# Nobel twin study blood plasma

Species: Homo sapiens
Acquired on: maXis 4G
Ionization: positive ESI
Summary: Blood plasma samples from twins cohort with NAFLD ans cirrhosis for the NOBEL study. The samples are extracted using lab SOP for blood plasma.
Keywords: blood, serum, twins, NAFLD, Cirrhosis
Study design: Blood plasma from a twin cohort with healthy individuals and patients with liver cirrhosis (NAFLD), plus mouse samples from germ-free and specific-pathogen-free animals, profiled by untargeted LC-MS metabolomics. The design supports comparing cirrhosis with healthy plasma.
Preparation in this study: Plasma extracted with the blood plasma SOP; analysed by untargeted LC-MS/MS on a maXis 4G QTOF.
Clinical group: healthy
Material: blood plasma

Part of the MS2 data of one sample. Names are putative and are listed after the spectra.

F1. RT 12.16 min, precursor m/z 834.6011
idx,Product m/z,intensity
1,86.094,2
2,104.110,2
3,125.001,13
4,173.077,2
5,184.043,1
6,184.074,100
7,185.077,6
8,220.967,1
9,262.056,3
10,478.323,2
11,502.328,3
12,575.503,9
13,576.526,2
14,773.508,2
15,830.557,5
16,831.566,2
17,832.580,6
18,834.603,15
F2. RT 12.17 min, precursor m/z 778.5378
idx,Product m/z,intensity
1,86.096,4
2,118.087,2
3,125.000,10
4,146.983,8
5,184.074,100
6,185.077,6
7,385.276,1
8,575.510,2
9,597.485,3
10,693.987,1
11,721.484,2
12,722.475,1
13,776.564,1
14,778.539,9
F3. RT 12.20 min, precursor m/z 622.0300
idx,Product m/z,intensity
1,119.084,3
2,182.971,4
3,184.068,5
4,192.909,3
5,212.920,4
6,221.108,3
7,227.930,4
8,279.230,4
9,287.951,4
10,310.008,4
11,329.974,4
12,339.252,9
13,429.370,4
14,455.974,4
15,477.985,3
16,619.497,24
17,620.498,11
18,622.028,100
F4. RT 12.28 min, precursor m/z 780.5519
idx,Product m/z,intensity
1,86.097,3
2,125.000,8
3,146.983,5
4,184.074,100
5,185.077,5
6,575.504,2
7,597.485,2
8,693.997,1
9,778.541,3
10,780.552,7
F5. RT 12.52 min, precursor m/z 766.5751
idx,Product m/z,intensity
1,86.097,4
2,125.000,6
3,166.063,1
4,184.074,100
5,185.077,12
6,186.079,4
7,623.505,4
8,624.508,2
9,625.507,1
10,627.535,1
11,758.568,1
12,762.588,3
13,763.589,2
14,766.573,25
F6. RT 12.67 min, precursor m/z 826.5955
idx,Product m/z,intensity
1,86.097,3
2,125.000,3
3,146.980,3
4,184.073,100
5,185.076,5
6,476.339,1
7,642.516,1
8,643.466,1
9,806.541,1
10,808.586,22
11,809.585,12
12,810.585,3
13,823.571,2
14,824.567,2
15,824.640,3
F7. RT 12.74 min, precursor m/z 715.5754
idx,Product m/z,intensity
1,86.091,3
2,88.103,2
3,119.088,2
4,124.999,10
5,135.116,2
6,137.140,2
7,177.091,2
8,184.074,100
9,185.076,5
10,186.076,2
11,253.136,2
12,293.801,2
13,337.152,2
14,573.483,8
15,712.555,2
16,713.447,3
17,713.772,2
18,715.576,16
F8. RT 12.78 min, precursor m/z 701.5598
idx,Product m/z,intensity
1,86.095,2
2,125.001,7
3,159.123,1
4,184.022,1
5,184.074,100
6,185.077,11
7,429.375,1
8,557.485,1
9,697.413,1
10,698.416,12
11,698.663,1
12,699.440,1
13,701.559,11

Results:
F1 (834.6011): PC 40:6, C48H84NO8P, [M+H]+; phosphatidylcholine by its class-specific fragments. Sum composition; the individual chains are not resolved.
Annotated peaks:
  125.001 C2H6O4P+
  184.074 C5H15NO4P+
  575.503 C37H67O4+
  834.603 C48H85NO8P+ precursor
F2 (778.5378): C44H77NO8P+; most likely C44H76NO8P as [M+H]+. No structure assigned.
Annotated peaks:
  125.000 C2H6O4P+
  184.074 C5H15NO4P+
  778.539 C44H77NO8P+ precursor
F3 (622.0300): Unknown.
F4 (780.5519): C44H79NO8P+; most likely C44H78NO8P as [M+H]+. No structure assigned.
Annotated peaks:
  125.000 C2H6O4P+
  184.074 C5H15NO4P+
  780.552 C44H79NO8P+ precursor
F5 (766.5751): [M+H]+ of PC O-36:5, C44H80NO7P (rule-based lipid annotation). Sum composition; the individual chains are not resolved.
Annotated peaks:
  86.097 C5H12N+
  125.000 C2H6O4P+
  184.074 C5H15NO4P+
  623.505 C41H67O4+
  766.573 C44H81NO7P+ precursor
F6 (826.5955): [M+H]+ of PC 38:4;O, C46H84NO9P.
Annotated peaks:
  184.073 C5H15NO4P+
  808.586 C46H83NO8P+ (loss of H2O)
F7 (715.5754): [M+H]+ of SM 35:2;O2, C40H79N2O6P (rule-based lipid annotation). Only the total of carbons and double bonds is known.
Annotated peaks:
  124.999 C4HN2O3+
  184.074 C5H15NO4P+
  715.576 C40H80N2O6P+ precursor
F8 (701.5598): sphingomyelin; SM 34:2;O2; C39H77N2O6P; [M+H]+. Sum composition; the individual chains are not resolved.
Annotated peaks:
  125.001 C2H6O4P+
  184.074 C5H15NO4P+
  701.559 C39H78N2O6P+ precursor
